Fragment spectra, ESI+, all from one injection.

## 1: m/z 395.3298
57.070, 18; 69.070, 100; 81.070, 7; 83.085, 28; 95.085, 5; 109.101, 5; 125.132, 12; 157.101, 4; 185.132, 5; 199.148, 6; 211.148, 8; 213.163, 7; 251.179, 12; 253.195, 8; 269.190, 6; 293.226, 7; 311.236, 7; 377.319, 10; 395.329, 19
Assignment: Ion formula C28H43O+; adduct and structure open. Retention 467 s.
Fragment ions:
  395.329 C28H43O+ precursor
  377.319 C28H41+ (H2O lost)
  311.236 C22H31O+ (C6H12 lost)
  293.226 C22H29+
  269.190 C19H25O+
  253.195 C19H25+
  251.179 C19H23+
  213.163 C16H21+
  211.148 C16H19+
  199.148 C15H19+
  185.132 C14H17+
  157.101 C12H13+
  125.132 C9H17+
  109.101 C8H13+
  95.085 C7H11+
  83.085 C6H11+
  81.070 C6H9+
  69.070 C5H9+
  57.070 C4H9+

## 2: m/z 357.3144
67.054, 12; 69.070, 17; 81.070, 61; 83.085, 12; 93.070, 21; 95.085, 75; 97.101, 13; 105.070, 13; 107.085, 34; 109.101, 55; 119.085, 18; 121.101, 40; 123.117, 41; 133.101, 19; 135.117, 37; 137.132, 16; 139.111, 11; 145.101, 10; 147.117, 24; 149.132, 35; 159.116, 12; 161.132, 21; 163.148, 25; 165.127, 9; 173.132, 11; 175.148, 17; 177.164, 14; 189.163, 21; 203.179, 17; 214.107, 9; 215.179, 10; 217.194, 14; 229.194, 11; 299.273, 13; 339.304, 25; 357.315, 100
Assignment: Ion formula C25H41O+; adduct and structure open. Retention 459 s.
Fragment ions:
  357.315 C25H41O+ precursor
  339.304 C25H39+ (H2O lost)
  299.273 C22H35+ (C3H6O lost)
  229.194 C17H25+
  217.194 C16H25+
  215.179 C16H23+
  203.179 C15H23+
  189.163 C14H21+
  177.164 C13H21+
  175.148 C13H19+
  173.132 C13H17+
  165.127 C11H17O+
  163.148 C12H19+
  161.132 C12H17+
  159.116 C12H15+
  149.132 C11H17+
  147.117 C11H15+
  145.101 C11H13+
  139.111 C9H15O+
  137.132 C10H17+
  135.117 C10H15+
  133.101 C10H13+
  123.117 C9H15+
  121.101 C9H13+
  119.085 C9H11+
  109.101 C8H13+
  107.085 C8H11+
  105.070 C8H9+
  97.101 C7H13+
  95.085 C7H11+
  93.070 C7H9+
  83.085 C6H11+
  81.070 C6H9+
  69.070 C5H9+
  67.054 C5H7+

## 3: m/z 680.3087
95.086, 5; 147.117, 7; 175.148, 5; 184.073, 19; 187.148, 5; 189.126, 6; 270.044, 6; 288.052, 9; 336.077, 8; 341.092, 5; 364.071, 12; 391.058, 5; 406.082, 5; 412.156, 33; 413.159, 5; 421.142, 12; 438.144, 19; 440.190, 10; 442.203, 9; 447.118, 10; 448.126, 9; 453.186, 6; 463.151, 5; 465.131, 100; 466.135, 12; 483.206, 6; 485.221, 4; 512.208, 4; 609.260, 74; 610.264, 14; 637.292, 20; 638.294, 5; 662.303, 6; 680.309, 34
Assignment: Not annotated. Retention 470 s.

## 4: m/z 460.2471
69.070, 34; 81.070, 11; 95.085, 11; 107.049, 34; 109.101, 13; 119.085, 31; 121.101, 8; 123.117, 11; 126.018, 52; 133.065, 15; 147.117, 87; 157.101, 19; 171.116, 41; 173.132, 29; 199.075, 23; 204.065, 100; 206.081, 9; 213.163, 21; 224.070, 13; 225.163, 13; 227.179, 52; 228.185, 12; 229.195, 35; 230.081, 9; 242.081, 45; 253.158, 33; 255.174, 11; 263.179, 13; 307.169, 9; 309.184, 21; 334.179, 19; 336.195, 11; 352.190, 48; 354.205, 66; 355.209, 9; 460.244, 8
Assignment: Ion formula C29H34NO4+; adduct and structure open. Retention 468 s.
Fragment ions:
  460.244 C29H34NO4+ precursor
  354.205 C22H28NO3+
  352.190 C22H26NO3+
  336.195 C22H26NO2+
  334.179 C22H24NO2+
  309.184 C21H25O2+
  307.169 C21H23O2+
  263.179 C20H23+
  255.174 C18H23O+
  253.158 C18H21O+
  242.081 C14H12NO3+
  230.081 C13H12NO3+
  229.195 C17H25+
  227.179 C17H23+
  225.163 C17H21+
  224.070 C14H10NO2+
  213.163 C16H21+
  206.081 C11H12NO3+
  204.065 C11H10NO3+
  199.075 C13H11O2+
  173.132 C13H17+
  171.116 C13H15+
  157.101 C12H13+
  147.117 C11H15+
  133.065 C9H9O+
  126.018 C5H4NO3+
  123.117 C9H15+
  121.101 C9H13+
  119.085 C9H11+
  109.101 C8H13+
  107.049 C7H7O+
  95.085 C7H11+
  81.070 C6H9+
  69.070 C5H9+

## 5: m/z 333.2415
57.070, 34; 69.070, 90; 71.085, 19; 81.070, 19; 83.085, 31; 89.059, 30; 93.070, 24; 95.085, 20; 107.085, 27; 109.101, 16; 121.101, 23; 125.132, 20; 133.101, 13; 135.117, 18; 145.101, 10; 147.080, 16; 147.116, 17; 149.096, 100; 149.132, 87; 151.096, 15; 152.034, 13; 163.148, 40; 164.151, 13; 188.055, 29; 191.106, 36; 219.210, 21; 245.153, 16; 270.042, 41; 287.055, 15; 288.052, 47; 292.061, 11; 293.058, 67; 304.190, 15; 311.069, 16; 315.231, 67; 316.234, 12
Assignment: Ion formula C21H33O3+; adduct and structure open. Class: Prenol lipids. Retention 457 s.
Fragment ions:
  315.231 C21H31O2+ (H2O lost)
  245.153 C16H21O2+ (C5H12O lost)
  219.210 C16H27+
  191.106 C12H15O2+
  163.148 C12H19+
  149.132 C11H17+
  149.096 C10H13O+
  147.116 C11H15+
  147.080 C10H11O+
  145.101 C11H13+
  135.117 C10H15+
  133.101 C10H13+
  125.132 C9H17+
  121.101 C9H13+
  109.101 C8H13+
  107.085 C8H11+
  95.085 C7H11+
  93.070 C7H9+
  83.085 C6H11+
  81.070 C6H9+
  71.085 C5H11+
  69.070 C5H9+
  57.070 C4H9+

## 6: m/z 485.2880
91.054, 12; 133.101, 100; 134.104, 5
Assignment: Level 3: C29H40O6 | [M+H]+ | c1cc(CCC)ccc1C1OC(C(O)CO)C2OC(c3ccc(CCC)cc3)OC(CCC)C2O1 or isomer. Compound class: Benzene and substituted derivatives. Retention 468 s.
Fragment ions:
  133.101 C10H13+
  91.054 C7H7+

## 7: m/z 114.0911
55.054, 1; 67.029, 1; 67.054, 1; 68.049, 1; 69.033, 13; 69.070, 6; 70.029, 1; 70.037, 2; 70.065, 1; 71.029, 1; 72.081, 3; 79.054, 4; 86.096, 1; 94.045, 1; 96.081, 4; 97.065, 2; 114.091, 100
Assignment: Ion formula C6H12NO+; adduct and structure open. Retention 463 s.
Fragment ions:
  114.091 C6H12NO+ precursor
  97.065 C6H9O+ (NH3 lost)
  96.081 C6H10N+ (H2O lost)
  86.096 C5H12N+ (CO lost)
  79.054 C6H7+ (H2O + NH3 lost)
  72.081 C4H10N+ (C2H2O lost)
  70.065 C4H8N+ (C2H4O lost)
  70.029 C3H4NO+ (C3H8 lost)
  69.070 C5H9+ (CH3NO lost)
  69.033 C4H5O+ (C2H7N lost)
  68.049 C4H6N+ (C2H6O lost)
  67.054 C5H7+ (CH5NO lost)
  55.054 C4H7+ (C2H5NO lost)

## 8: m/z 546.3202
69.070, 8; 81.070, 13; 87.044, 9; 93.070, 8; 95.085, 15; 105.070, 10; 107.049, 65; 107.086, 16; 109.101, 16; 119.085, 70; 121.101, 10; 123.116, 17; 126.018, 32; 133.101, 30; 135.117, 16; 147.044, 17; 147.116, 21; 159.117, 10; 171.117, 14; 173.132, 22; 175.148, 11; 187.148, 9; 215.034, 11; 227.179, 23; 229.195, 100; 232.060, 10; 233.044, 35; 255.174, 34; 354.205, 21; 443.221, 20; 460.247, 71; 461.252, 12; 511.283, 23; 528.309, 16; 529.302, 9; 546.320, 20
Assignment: Likely formula C34H43NO5 ([M+H]+, ion C34H44NO5+). Retention 469 s.
Fragment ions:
  546.320 C34H44NO5+ precursor
  528.309 C34H42NO4+ (H2O lost)
  511.283 C34H39O4+ (H2O + NH3 lost)
  460.247 C29H34NO4+ (C5H10O lost)
  443.221 C29H31O4+
  354.205 C22H28NO3+
  255.174 C18H23O+
  233.044 C12H9O5+
  232.060 C12H10NO4+
  229.195 C17H25+
  227.179 C17H23+
  215.034 C12H7O4+
  187.148 C14H19+
  175.148 C13H19+
  173.132 C13H17+
  171.117 C13H15+
  159.117 C12H15+
  147.116 C11H15+
  147.044 C9H7O2+
  135.117 C10H15+
  133.101 C10H13+
  126.018 C5H4NO3+
  123.116 C9H15+
  121.101 C9H13+
  119.085 C9H11+
  109.101 C8H13+
  107.086 C8H11+
  107.049 C7H7O+
  105.070 C8H9+
  95.085 C7H11+
  93.070 C7H9+
  87.044 C4H7O2+
  81.070 C6H9+
  69.070 C5H9+

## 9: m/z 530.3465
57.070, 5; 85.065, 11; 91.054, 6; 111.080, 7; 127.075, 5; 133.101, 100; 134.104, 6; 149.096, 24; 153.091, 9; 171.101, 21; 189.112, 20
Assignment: Ion formula C31H48NO6+; adduct and structure open. Class: Benzene and substituted derivatives. Retention 458 s.
Fragment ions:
  189.112 C9H17O4+
  171.101 C9H15O3+
  153.091 C9H13O2+
  149.096 C10H13O+
  133.101 C10H13+
  127.075 C7H11O2+
  111.080 C7H11O+
  91.054 C7H7+
  85.065 C5H9O+
  57.070 C4H9+

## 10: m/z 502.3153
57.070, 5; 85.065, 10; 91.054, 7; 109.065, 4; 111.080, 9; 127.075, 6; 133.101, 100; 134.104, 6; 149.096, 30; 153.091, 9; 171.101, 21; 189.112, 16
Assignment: Level 3: C29H40O6 | [M+NH4]+ | CCCc1ccc(C2OC(C(O)CO)C3OC(c4ccc(CCC)cc4)OC(CCC)C3O2)cc1 or isomer. Retention 458 s.
Fragment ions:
  189.112 C9H17O4+
  171.101 C9H15O3+
  153.091 C9H13O2+
  149.096 C10H13O+
  133.101 C10H13+
  109.065 C7H9O+
  91.054 C7H7+
  85.065 C5H9O+

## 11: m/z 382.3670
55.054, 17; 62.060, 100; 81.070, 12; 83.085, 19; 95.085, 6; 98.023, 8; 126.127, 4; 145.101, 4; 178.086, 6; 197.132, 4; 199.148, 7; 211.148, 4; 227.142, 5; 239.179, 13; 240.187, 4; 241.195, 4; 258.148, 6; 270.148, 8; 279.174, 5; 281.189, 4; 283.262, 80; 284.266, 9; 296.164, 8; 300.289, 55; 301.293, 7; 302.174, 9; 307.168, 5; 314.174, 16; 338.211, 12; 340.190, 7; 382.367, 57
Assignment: Lipid: NAE 22:1 (C24H47NO2, [M+H]+). Retention 462 s.
Fragment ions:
  382.367 C24H48NO2+ precursor
  300.289 C18H38NO2+ (C6H10 lost)
  283.262 C18H35O2+ (C6H13N lost)
  145.101 C11H13+
  126.127 C8H16N+
  95.085 C7H11+
  83.085 C6H11+
  81.070 C6H9+
  62.060 C2H8NO+
  55.054 C4H7+

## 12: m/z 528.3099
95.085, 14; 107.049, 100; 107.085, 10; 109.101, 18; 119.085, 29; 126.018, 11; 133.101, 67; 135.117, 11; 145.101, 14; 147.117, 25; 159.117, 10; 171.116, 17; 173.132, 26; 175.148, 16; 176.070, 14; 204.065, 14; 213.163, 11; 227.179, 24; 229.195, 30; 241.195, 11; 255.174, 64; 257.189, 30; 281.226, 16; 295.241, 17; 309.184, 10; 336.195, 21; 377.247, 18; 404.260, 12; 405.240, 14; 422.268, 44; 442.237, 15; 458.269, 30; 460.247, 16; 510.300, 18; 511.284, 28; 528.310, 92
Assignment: Ion formula C34H42NO4+; adduct and structure open. Possibly an in-source product of scan 8. Retention 470 s.
Fragment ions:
  528.310 C34H42NO4+ precursor
  511.284 C34H39O4+ (NH3 lost)
  510.300 C34H40NO3+ (H2O lost)
  460.247 C29H34NO4+ (C5H8 lost)
  458.269 C30H36NO3+ (C4H6O lost)
  442.237 C29H32NO3+ (C5H10O lost)
  422.268 C27H36NO3+
  405.240 C27H33O3+
  377.247 C26H33O2+
  336.195 C22H26NO2+
  309.184 C21H25O2+
  295.241 C22H31+
  281.226 C21H29+
  257.189 C18H25O+
  255.174 C18H23O+
  241.195 C18H25+
  229.195 C17H25+
  227.179 C17H23+
  213.163 C16H21+
  204.065 C11H10NO3+
  176.070 C10H10NO2+
  175.148 C13H19+
  173.132 C13H17+
  171.116 C13H15+
  159.117 C12H15+
  147.117 C11H15+
  145.101 C11H13+
  135.117 C10H15+
  133.101 C10H13+
  126.018 C5H4NO3+
  119.085 C9H11+
  109.101 C8H13+
  107.085 C8H11+
  107.049 C7H7O+
  95.085 C7H11+

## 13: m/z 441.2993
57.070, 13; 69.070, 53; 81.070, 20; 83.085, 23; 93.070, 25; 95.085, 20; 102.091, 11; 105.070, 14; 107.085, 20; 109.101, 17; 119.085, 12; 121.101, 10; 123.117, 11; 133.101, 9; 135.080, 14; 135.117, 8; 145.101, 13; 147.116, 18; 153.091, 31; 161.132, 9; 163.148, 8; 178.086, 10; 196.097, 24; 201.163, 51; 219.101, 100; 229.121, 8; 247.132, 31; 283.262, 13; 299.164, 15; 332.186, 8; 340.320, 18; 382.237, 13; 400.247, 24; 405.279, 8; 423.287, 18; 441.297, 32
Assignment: Ion formula C28H41O4+; adduct and structure open. Retention 471 s.
Fragment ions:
  441.297 C28H41O4+ precursor
  423.287 C28H39O3+ (H2O lost)
  405.279 C28H37O2+ (2 H2O lost)
  299.164 C19H23O3+
  283.262 C18H35O2+
  247.132 C15H19O3+
  229.121 C15H17O2+
  219.101 C13H15O3+
  201.163 C15H21+
  163.148 C12H19+
  161.132 C12H17+
  153.091 C9H13O2+
  147.116 C11H15+
  145.101 C11H13+
  135.117 C10H15+
  135.080 C9H11O+
  133.101 C10H13+
  123.117 C9H15+
  121.101 C9H13+
  119.085 C9H11+
  109.101 C8H13+
  107.085 C8H11+
  105.070 C8H9+
  95.085 C7H11+
  93.070 C7H9+
  83.085 C6H11+
  81.070 C6H9+
  69.070 C5H9+
  57.070 C4H9+

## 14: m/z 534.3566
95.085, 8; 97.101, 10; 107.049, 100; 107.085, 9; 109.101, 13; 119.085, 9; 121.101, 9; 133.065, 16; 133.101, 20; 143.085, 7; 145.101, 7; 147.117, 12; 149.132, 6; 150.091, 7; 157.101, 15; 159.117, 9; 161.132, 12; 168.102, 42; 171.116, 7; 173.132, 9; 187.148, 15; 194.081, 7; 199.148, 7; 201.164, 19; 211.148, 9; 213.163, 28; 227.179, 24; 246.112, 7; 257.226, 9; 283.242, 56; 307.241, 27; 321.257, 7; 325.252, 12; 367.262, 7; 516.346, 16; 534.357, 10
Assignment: Level 4: C34H48NO4+. Retention 459 s.
Fragment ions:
  534.357 C34H48NO4+ precursor
  516.346 C34H46NO3+ (H2O lost)
  367.262 C25H35O2+
  325.252 C23H33O+
  321.257 C24H33+
  307.241 C23H31+
  283.242 C21H31+
  257.226 C19H29+
  246.112 C14H16NO3+
  227.179 C17H23+
  213.163 C16H21+
  211.148 C16H19+
  201.164 C15H21+
  199.148 C15H19+
  194.081 C10H12NO3+
  187.148 C14H19+
  173.132 C13H17+
  171.116 C13H15+
  168.102 C9H14NO2+
  161.132 C12H17+
  159.117 C12H15+
  157.101 C12H13+
  150.091 C9H12NO+
  149.132 C11H17+
  147.117 C11H15+
  145.101 C11H13+
  143.085 C11H11+
  133.101 C10H13+
  133.065 C9H9O+
  121.101 C9H13+
  119.085 C9H11+
  109.101 C8H13+
  107.085 C8H11+
  107.049 C7H7O+
  97.101 C7H13+
  95.085 C7H11+

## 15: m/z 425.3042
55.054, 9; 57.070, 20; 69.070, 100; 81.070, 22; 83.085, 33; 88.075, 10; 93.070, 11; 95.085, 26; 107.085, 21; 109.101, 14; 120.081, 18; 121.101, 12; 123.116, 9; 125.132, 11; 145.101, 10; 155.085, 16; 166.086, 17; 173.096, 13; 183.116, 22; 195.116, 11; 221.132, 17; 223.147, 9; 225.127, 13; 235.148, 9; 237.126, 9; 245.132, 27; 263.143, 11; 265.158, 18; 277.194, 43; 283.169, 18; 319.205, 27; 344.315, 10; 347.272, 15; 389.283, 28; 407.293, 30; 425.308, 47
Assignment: Formula only (level 4): ion C28H41O3+; adduct uncertain. Retention 460 s.
Fragment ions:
  425.308 C28H41O3+ precursor
  407.293 C28H39O2+ (H2O lost)
  389.283 C28H37O+ (2 H2O lost)
  347.272 C26H35+ (C2H6O3 lost)
  283.169 C19H23O2+
  277.194 C21H25+
  265.158 C19H21O+
  237.126 C17H17O+
  235.148 C18H19+
  225.127 C16H17O+
  223.147 C17H19+
  221.132 C17H17+
  195.116 C15H15+
  183.116 C14H15+
  173.096 C12H13O+
  155.085 C12H11+
  145.101 C11H13+
  125.132 C9H17+
  123.116 C9H15+
  121.101 C9H13+
  109.101 C8H13+
  107.085 C8H11+
  95.085 C7H11+
  93.070 C7H9+
  83.085 C6H11+
  81.070 C6H9+
  69.070 C5H9+
  57.070 C4H9+
  55.054 C4H7+

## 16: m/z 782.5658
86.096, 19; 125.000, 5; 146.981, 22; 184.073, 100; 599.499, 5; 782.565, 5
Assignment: Ion formula C42H82NNaO8P+; adduct and structure open. Class: Glycerophospholipids. Retention 464 s.
Fragment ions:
  782.565 C42H82NNaO8P+ precursor
  599.499 C37H68NaO4+
  146.981 C2H5NaO4P+
  86.096 C5H12N+

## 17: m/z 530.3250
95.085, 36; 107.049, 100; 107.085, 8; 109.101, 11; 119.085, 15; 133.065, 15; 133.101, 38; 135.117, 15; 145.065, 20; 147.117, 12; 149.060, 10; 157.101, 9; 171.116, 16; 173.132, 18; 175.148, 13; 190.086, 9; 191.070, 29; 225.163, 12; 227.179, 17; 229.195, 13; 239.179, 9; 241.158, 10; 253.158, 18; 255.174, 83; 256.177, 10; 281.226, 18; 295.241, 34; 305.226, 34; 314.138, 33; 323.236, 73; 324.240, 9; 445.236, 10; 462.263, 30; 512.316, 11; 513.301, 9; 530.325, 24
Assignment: Ion formula C34H44NO4+; adduct and structure open. Retention 468 s.
Fragment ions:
  530.325 C34H44NO4+ precursor
  512.316 C34H42NO3+ (H2O lost)
  462.263 C29H36NO4+ (C5H8 lost)
  445.236 C29H33O4+ (C5H11N lost)
  323.236 C23H31O+
  314.138 C18H20NO4+
  305.226 C23H29+
  295.241 C22H31+
  281.226 C21H29+
  255.174 C18H23O+
  253.158 C18H21O+
  241.158 C17H21O+
  239.179 C18H23+
  229.195 C17H25+
  227.179 C17H23+
  225.163 C17H21+
  191.070 C11H11O3+
  190.086 C11H12NO2+
  175.148 C13H19+
  173.132 C13H17+
  171.116 C13H15+
  157.101 C12H13+
  149.060 C9H9O2+
  147.117 C11H15+
  145.065 C10H9O+
  135.117 C10H15+
  133.101 C10H13+
  133.065 C9H9O+
  119.085 C9H11+
  109.101 C8H13+
  107.085 C8H11+
  107.049 C7H7O+
  95.085 C7H11+

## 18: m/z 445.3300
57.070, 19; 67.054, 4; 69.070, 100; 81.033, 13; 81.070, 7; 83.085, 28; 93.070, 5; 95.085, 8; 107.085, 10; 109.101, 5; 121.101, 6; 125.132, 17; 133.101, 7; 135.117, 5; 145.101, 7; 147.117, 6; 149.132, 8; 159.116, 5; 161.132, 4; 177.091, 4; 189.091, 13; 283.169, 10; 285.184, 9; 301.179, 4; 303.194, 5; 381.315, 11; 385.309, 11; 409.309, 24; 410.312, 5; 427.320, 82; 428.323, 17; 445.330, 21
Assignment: Ion formula C28H45O4+; adduct and structure open. Retention 465 s.
Fragment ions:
  445.330 C28H45O4+ precursor
  427.320 C28H43O3+ (H2O lost)
  409.309 C28H41O2+ (2 H2O lost)
  385.309 C26H41O2+ (C2H4O2 lost)
  381.315 C27H41O+ (CH2O2 + H2O lost)
  303.194 C19H27O3+
  301.179 C19H25O3+
  285.184 C19H25O2+
  189.091 C12H13O2+
  177.091 C11H13O2+
  161.132 C12H17+
  159.116 C12H15+
  149.132 C11H17+
  147.117 C11H15+
  145.101 C11H13+
  135.117 C10H15+
  133.101 C10H13+
  125.132 C9H17+
  121.101 C9H13+
  109.101 C8H13+
  107.085 C8H11+
  95.085 C7H11+
  93.070 C7H9+
  83.085 C6H11+
  81.070 C6H9+
  81.033 C5H5O+
  69.070 C5H9+
  67.054 C5H7+
  57.070 C4H9+

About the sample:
Species: Alternaria
MS platform: Q Exactive
This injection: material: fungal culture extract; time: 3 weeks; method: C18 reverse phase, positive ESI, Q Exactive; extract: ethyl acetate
Study: Chemical and Genetic Fungal Diversity
Keywords: LCMS, ALTERNARIA
